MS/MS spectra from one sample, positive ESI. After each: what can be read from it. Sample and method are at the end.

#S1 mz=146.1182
strong (>30%): 86.0967 [C5H12N+]
medium (5-30%): 84.0813 [C5H10N+] 87.0445 [C4H7O2+] 98.0967 [C6H12N+] 128.1070 [C7H14NO+] 144.1023
weak (<5%): 69.0711 87.0848 146.1187 [C7H16NO2+ (precursor)]
Identity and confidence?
Ion formula C7H16NO2+; adduct and structure open. It comes off at 0.3 min.

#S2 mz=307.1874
strong (>30%): 223.1453 [C12H19N2O2+]
medium (5-30%): 84.0805 [C5H10N+] 86.0960 [C5H12N+] 98.0963 [C6H12N+] 126.0914 [C7H12NO+] 128.1071 [C7H14NO+] 145.1337 [C7H17N2O+] 159.1506 [C8H19N2O+] 164.1080 [C10H14NO+] 176.1064 [C11H14NO+] 194.1202 [C11H16NO2+] 235.1451 [C13H19N2O2+] 253.1565 [C13H21N2O3+] 271.1644 [C13H23N2O4+]
Annotation?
Ion C13H27N2O6+, likely [M+H]+ of C13H26N2O6; structure open. Class: Organooxygen compounds. It comes off at 0.4 min.
Chance of each structure for C13H26N2O6 [M+H]+: CC(=O)NCCCCCNCC(=O)C(O)C(O)C(O)CO (in silico) (0.18) | CC(=O)NCCCCCNCC1(O)OC(CO)C(O)C1O (in silico) (0.03) | none of these (0.79)

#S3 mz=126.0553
strong (>30%): 83.0368 111.0316 126.0550 [C6H8NO2+ (precursor)]
medium (5-30%): 80.0484 [C5H6N+] 124.0753
weak (<5%): 84.0397 84.9582 94.0292 105.0448 109.0761 110.0221 112.0387 [C5H6NO2+] 123.0659
Best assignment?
Ion C6H8NO2+, likely [M+H]+ of C6H7NO2; structure open. It comes off at 0.4 min.

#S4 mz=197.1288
strong (>30%): 95.0610 [C5H7N2+] 151.1230 [C9H15N2+] 179.1174 [C10H15N2O+]
medium (5-30%): 82.0509 96.0685 109.0743 [C6H9N2+] 120.0457 [C7H6NO+] 122.0825 123.0942 137.1075 [C8H13N2+] 140.0459 156.9771 174.9826 197.1296 [C10H17N2O2+ (precursor)]
Identity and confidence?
Ion C10H17N2O2+, likely [M+H]+ of C10H16N2O2; structure open. It comes off at 0.8 min.
Chance of each structure for C10H16N2O2 [M+H]+: 7-(1H-imidazol-2-yl)heptanoic acid, O=C(O)CCCCCCc1ncc[nH]1 (0.15) | 7-(1H-imidazol-5-yl)heptanoic acid, O=C(O)CCCCCCc1cnc[nH]1 (0.08) | none of these (0.77)

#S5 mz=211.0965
strong (>30%): 105.0337 [C7H5O+] 149.0600 [C9H9O2+]
medium (5-30%): 77.0396 [C6H5+] 84.9599 95.0515 127.0078 136.1007 145.0197 151.1235 163.0292 167.0459 174.9854 181.0395 193.1346
What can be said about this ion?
Ion C11H15O4+, likely [M+H]+ of C11H14O4; structure open. Class: Benzene and substituted derivatives. It comes off at 1.2 min.
Chance of each structure for C11H14O4 [M+H]+: 2-(2-Hydroxyethoxy)ethyl benzoate, O=C(OCCOCCO)c1ccccc1 (0.38) | 2-(methoxymethoxy)ethyl benzoate, COCOCCOC(=O)c1ccccc1 (0.26) | 2-(1-hydroxyethoxy)ethyl benzoate, CC(O)OCCOC(=O)c1ccccc1 (0.03) | none of these (0.33)

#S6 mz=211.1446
strong (>30%): 105.0343 [C7H5O+] 165.1398 [C10H17N2+] 193.1346 [C11H17N2O+]
medium (5-30%): 81.0451 [C4H5N2+] 82.0527 84.9592 95.0594 [C5H7N2+] 96.0697 109.0754 [C6H9N2+] 140.0466 149.0603 176.9838 194.1378 211.1456 [C11H19N2O2+ (precursor)]
What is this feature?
Ion C11H19N2O2+, likely [M+H]+ of C11H18N2O2; structure open. It comes off at 2.0 min.
Chance of each structure for C11H18N2O2 [M+H]+: 8-(1H-imidazol-2-yl)octanoic acid, O=C(O)CCCCCCCc1ncc[nH]1 (0.14) | 8-(1H-imidazol-5-yl)octanoic acid, O=C(O)CCCCCCCc1cnc[nH]1 (0.07) | 7-(1-methylimidazol-2-yl)heptanoic acid, Cn1ccnc1CCCCCCC(=O)O (0.04) | none of these (0.75)

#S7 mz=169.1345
strong (>30%): 95.0599 [C5H7N2+] 151.1238 [C9H15N2+]
medium (5-30%): 84.9610 94.0519 95.0850 [C7H11+] 96.0829 [C6H10N+] 111.1053 115.0534 152.1278 169.1347 [C9H17N2O+ (precursor)]
weak (<5%): 79.0551 [C6H7+] 105.0391 123.0809 [C8H11O+] 128.0629
Which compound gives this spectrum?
Ion C9H17N2O+, likely [M+H]+ of C9H16N2O; structure open. It comes off at 2.7 min.
Chance of each structure for C9H16N2O [M+H]+: (2-pentyl-1H-imidazol-5-yl)methanol, CCCCCc1ncc(CO)[nH]1 (0.49) | (5-pentyl-1H-imidazol-2-yl)methanol, CCCCCc1cnc(CO)[nH]1 (0.08) | [2-(3-methylbutyl)-1H-imidazol-5-yl]methanol, CC(C)CCc1ncc(CO)[nH]1 (0.03) | none of these (0.40)

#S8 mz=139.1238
strong (>30%): 82.0522 95.0607 [C5H7N2+] 139.1239 [C8H15N2+ (precursor)]
medium (5-30%): 81.0453 [C4H5N2+] 96.0683
weak (<5%): 69.0475 95.0840 [C7H11+] 97.0789
Which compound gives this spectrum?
Ion C8H15N2+, likely [M+H]+ of C8H14N2; structure open. It comes off at 2.7 min.

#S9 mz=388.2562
strong (>30%): 89.0598 [C4H9O2+] 133.0864 [C6H13O3+] 177.1148
medium (5-30%): 90.0637 98.0602 134.0936 181.0476 207.1443 215.0649 237.0316 327.1994 [C14H31O8+] 371.2321 [C16H35O9+] 386.2101
weak (<5%): 259.0852
Best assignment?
Ion formula C16H38NO9+; adduct and structure open. Class: Organooxygen compounds. It comes off at 2.8 min.

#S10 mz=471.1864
strong (>30%): 234.0877 471.1872 [C20H32NaO11+ (precursor)]
medium (5-30%): 185.0430 235.0932 259.0798 283.1526 441.1781 [C19H30NaO10+] 469.2426
weak (<5%): 155.0718 [C8H11O3+] 181.0517 [C9H9O4+] 219.0641 244.0818 440.1615 469.1654
Annotation?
Ion C20H32NaO11+, likely [M+Na]+ of C20H32O11; structure open. It comes off at 2.8 min.
Chance of each structure for C20H32O11 [M+Na]+: COc1cc(CCCO)cc(OC)c1OC(CO)COC1OC(CO)C(O)C(O)C1O (in silico) (0.16) | COc1cc(OC(CO)COC2OC(CO)C(O)C(O)C2O)c(OC)cc1CCCO (0.08) | none of these (0.76)

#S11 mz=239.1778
strong (>30%): 221.1671 [C13H21N2O+] 239.1776 [C13H23N2O2+ (precursor)]
medium (5-30%): 109.0769 [C6H9N2+] 110.0847 123.0928 [C7H11N2+] 152.1325 193.1719 [C12H21N2+] 222.1701 223.1818
weak (<5%): 95.0612 124.0992 151.1244 [C9H15N2+] 205.1724 217.0779
Identity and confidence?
Ion C13H23N2O2+, likely [M+H]+ of C13H22N2O2; structure open. It comes off at 3.1 min.

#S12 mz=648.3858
strong (>30%): 89.0607 [C4H9O2+] 133.0873 [C6H13O3+] 155.0710 [C8H11O3+] 177.1146 631.3599 [C28H55O15+]
medium (5-30%): 87.0450 [C4H7O2+] 99.0439 [C5H7O2+] 111.0456 [C6H7O2+] 181.0518 [C9H9O4+] 267.1612 [C15H23O4+] 337.1083 [C20H17O5+] 401.1884 632.3603 648.3859 [C28H58NO15+ (precursor)]
What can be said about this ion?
Ion formula C28H58NO15+; adduct and structure open. It comes off at 3.4 min.

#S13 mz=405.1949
strong (>30%): 167.0721 [C9H11O3+]
medium (5-30%): 131.0501 [C9H7O+] 161.0613 [C10H9O2+] 163.0790 168.0755 193.0879 [C11H13O3+]
weak (<5%): 107.0497 [C7H7O+] 123.0453 133.0682 151.0748 [C9H11O2+] 160.0768 181.0883 263.0818 405.1941 [C22H29O7+ (precursor)]
What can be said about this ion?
Ion formula C22H29O7+; adduct and structure open. It comes off at 3.4 min.

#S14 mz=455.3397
strong (>30%): 455.3400 [C26H47O6+ (precursor)]
medium (5-30%): 437.3291 [C26H45O5+] 438.3320
weak (<5%): 123.0944 325.2732 391.3223 [C25H43O3+] 393.3378 [C25H45O3+] 394.3413 409.3341 413.2787 419.3166 [C26H43O4+] 439.3342 452.2809 453.2893
What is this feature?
Level 4: C26H46O6 | [M+H]+. It comes off at 5.4 min.

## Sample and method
Source: Homo sapiens
Instrument: impact
Study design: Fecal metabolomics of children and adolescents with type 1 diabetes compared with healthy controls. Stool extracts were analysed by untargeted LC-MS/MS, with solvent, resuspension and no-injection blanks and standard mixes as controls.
Clinical group: type 1 diabetes
Extract: methanol-water (1:1)
Material: feces
Method: C18 reverse phase, positive ESI, Bruker Maxis Impact
Title: SEED Grants - - Fecal
